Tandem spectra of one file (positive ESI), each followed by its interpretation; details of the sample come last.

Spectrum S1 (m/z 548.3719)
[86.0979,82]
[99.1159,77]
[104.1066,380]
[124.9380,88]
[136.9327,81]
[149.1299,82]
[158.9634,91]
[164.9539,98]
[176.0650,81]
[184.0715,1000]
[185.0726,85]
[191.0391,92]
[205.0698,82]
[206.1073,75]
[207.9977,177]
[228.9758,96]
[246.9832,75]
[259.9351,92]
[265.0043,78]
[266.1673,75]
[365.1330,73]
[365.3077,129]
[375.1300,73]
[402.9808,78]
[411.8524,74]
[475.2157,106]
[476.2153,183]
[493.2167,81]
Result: Fragment formulas: 104.1066 C5H14NO+, 99.1159 C7H15+. Level 3: LPC 20:2 | C28H54NO7P | [M+H]+. The chain is known only by its carbons and double bonds. Eluted at 425 s.

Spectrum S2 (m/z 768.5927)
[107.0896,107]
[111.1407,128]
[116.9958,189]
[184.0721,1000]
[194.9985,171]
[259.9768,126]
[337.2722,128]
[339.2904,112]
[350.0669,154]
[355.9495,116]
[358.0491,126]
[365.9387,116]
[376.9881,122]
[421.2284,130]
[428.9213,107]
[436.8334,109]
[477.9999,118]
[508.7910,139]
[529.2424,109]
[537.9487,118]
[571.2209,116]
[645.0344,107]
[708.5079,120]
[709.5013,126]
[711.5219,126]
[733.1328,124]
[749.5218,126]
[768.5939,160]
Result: Assigned ions: 339.2904 C21H39O3+, 337.2722 C21H37O3+. Level 3: PC O-36:4 | C44H82NO7P | [M+H]+. Eluted at 426 s.

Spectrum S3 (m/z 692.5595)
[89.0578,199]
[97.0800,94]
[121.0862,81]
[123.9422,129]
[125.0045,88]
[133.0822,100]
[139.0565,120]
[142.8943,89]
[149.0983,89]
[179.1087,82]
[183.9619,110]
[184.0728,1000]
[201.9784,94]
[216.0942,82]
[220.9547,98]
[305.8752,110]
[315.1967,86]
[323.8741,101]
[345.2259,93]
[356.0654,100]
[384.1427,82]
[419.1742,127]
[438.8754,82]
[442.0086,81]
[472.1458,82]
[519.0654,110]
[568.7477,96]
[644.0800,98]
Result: Fragments: 315.1967 C20H27O3+, 121.0862 C5H13O3+. ether phosphatidylcholine; PC O-30:0; C38H78NO7P; [M+H]+. Eluted at 446 s.

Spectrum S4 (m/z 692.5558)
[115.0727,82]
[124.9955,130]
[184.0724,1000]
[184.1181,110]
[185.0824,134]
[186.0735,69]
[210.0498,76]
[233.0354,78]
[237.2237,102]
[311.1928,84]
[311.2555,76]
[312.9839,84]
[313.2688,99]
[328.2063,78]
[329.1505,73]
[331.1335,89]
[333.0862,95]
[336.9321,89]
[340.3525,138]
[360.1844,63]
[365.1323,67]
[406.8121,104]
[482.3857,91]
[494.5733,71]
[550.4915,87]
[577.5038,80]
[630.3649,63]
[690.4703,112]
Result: Lipid: PC O-30:0 (C38H78NO7P, [M+H]+). Only the total of carbons and double bonds is known. Eluted at 552 s.

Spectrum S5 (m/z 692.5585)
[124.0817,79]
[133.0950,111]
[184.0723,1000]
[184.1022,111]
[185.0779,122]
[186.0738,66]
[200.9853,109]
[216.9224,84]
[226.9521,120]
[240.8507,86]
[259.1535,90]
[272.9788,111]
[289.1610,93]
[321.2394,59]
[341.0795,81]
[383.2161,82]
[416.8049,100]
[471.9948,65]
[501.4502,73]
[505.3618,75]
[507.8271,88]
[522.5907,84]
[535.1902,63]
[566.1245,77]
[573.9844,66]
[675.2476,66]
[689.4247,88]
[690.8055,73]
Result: Level 3: PC O-30:0 | C38H78NO7P | [M+H]+. Eluted at 555 s.

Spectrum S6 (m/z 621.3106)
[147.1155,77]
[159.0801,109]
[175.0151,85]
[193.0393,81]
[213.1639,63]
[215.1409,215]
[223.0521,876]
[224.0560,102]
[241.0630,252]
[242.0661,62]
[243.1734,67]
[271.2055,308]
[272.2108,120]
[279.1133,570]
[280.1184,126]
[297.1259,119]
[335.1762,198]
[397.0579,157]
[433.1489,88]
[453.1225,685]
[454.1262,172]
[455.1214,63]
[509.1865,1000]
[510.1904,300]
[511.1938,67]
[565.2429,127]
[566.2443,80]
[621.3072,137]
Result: Main product ions: 509.1865 C25H35O7P2+, 453.1225 C21H27O7P2+, 397.0579 C17H19O7P2+, 271.2055 C19H27O+, 223.0521 C11H12O3P+, 159.0801 C11H11O+. Ion C33H51O7P2+, likely [M+H]+ of C33H50O7P2; structure open. Eluted at 582 s.
Possible structures for C33H50O7P2 [M+H]+ (probability): CC(C)(C)c1ccc(OP2OCC3(CO2)COP(=O)(Oc2ccc(C(C)(C)C)cc2C(C)(C)C)OC3)c(C(C)(C)C)c1 (30%); CC(C)(C)c1ccc(OP2(=O)OCC3(CO2)COP(=O)(c2ccc(C(C)(C)C)cc2C(C)(C)C)OC3)c(C(C)(C)C)c1 (in silico) (4%); something else (66%)

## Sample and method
Sample origin: Homo sapiens
Acquired on: maXis
Study design: Cross-sectional and some longitudinal sputum samples from adult patients were profiled by untargeted LC-MS/MS to relate sputum metabolome to disease severity and microbiome. Samples were extracted with ethyl acetate/methanol and with ethanol.
This injection: method: C18 reversed-phase, positive ESI, maXis qTOF; material: sputum
Project: Cross Sectional CF Sputum Samples
Keywords: cystic fibrosis, sputum
MassIVE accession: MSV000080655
